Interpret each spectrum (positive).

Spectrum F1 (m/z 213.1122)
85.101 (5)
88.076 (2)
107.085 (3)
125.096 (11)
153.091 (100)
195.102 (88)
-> Likely formula C11H16O4 ([M+H]+, ion C11H17O4+). (p = 0.97). Observed at 2.8 min.

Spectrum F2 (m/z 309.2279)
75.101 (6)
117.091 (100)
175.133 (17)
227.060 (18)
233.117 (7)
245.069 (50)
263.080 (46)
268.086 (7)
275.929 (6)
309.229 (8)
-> Likely formula C15H32O6 ([M+H]+, ion C15H33O6+). (p = 0.92). Observed at 3.0 min.
Structure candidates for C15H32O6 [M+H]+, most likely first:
19% PPG (5), CC(O)COC(C)COC(C)COC(C)COC(C)CO
17% OCCCOCCCOCCCOCCCOCCCO
6% CC(O)COCC(C)OC(C)COCC(C)OC(C)CO
58% not listed

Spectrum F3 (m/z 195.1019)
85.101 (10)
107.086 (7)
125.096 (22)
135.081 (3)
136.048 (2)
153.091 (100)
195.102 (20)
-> The ion is C11H15O3+. (p = 1.00). Observed at 3.3 min.

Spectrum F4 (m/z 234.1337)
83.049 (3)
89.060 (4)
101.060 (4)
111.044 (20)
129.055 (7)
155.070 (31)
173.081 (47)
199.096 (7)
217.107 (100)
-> The ion is C10H20NO5+. (p = 1.00). Observed at 2.7 min.

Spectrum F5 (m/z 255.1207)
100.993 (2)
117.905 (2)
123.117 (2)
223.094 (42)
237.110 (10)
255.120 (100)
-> The ion is C11H20NaO5+. (p = 0.98). Observed at 2.6 min.

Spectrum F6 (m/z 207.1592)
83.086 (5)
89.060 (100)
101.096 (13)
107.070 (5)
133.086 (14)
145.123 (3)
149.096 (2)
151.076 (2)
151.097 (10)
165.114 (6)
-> The ion is C10H23O4+. (p = 1.00). Observed at 2.9 min.

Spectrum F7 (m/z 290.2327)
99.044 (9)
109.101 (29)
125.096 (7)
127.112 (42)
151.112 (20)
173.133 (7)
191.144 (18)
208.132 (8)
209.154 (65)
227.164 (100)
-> Tentative composition C15H32NO4+. (p = 0.85). Observed at 2.8 min.

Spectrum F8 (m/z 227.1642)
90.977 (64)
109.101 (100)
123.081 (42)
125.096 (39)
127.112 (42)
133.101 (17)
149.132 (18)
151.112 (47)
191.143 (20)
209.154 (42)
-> The ion is C13H23O3+. (p = 1.00) Co-elutes with F7, which gives this ion as a fragment: possibly formed in the source. Observed at 2.8 min.

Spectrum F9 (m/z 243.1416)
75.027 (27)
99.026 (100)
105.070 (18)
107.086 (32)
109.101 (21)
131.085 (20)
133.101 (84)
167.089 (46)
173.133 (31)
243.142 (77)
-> The ion is C13H23O2S+. (p = 0.94). Observed at 3.3 min.

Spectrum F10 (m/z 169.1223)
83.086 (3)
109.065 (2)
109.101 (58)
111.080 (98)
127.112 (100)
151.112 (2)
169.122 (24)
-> The ion is C10H17O2+. (p = 1.00). Observed at 2.6 min.

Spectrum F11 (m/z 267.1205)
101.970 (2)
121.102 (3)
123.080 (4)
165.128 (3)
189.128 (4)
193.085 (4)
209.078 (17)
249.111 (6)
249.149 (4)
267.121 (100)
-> Likely formula C12H20O5 ([M+Na]+, ion C12H20NaO5+). (p = 0.95). Observed at 3.1 min.

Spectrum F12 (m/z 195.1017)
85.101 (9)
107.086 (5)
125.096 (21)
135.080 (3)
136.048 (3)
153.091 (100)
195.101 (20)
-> The ion is C11H15O3+. (p = 1.00). Observed at 2.8 min.

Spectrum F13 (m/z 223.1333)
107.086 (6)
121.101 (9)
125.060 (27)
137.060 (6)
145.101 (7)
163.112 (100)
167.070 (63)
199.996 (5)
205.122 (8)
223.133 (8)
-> The ion is C13H19O3+. (p = 0.99). Observed at 3.3 min.

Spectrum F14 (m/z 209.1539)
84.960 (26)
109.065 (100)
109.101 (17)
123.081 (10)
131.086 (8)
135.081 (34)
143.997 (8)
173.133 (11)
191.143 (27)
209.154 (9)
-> The ion is C13H21O2+. (p = 1.00). Observed at 3.3 min.

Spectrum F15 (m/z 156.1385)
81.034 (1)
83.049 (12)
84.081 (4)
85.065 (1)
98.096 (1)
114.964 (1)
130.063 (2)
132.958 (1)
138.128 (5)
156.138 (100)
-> The ion is C9H18NO+. (p = 1.00). Observed at 0.4 min.
Structure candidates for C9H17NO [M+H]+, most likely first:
27% Triacetonamine, CC1(C)CC(=O)CC(C)(C)N1
13% 8-amino-2-methyloct-2-en-4-one, CC(C)=CC(=O)CCCCN
3% 8-amino-3-methyloct-2-en-4-one, CC=C(C)C(=O)CCCCN
3% 3-methyl-N-(2-methylpropyl)but-2-enamide, CC(C)=CC(=O)NCC(C)C
54% not listed

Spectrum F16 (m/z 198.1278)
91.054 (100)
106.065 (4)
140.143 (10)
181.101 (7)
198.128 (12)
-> The ion is C14H16N+. Class: Benzene and substituted derivatives. (p = 1.00). Observed at 2.6 min.

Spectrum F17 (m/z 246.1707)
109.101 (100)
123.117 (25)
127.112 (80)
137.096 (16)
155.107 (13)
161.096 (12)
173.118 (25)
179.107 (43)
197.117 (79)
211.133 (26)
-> The ion is C12H24NO4+. (p = 1.00). Observed at 3.4 min.

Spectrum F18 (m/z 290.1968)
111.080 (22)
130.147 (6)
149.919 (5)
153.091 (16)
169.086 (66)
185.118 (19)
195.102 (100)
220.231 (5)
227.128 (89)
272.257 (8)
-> Likely formula C14H24O5 ([M+NH4]+, ion C14H28NO5+). (p = 0.99). Observed at 3.0 min.

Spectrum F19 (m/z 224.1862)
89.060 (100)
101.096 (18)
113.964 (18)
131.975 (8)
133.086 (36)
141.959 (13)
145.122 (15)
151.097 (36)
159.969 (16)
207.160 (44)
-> C10H22O4, seen as [M+NH4]+; assigned to Triethylene glycol monobutyl ether, CCCCOCCOCCOCCO. Class: Organooxygen compounds. (p = 0.99). Observed at 2.9 min.
Structure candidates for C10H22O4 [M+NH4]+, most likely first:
99% Triethylene glycol monobutyl ether, CCCCOCCOCCOCCO
1% not listed

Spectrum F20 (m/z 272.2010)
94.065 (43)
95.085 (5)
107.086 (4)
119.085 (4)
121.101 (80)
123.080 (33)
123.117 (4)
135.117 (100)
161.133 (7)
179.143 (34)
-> The ion is C18H26NO+. (p = 1.00). Observed at 2.9 min.

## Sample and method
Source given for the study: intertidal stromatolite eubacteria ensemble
MS platform: Q Exactive
Study design: Stromatolite samples from an intertidal pool were profiled by LC-MS/MS for natural products. Four subsamples (flags) were extracted, and one bulk extract was separated into C18 flash chromatography fractions.
Preparation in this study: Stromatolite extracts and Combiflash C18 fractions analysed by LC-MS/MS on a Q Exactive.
Setting: intertidal pool
Study: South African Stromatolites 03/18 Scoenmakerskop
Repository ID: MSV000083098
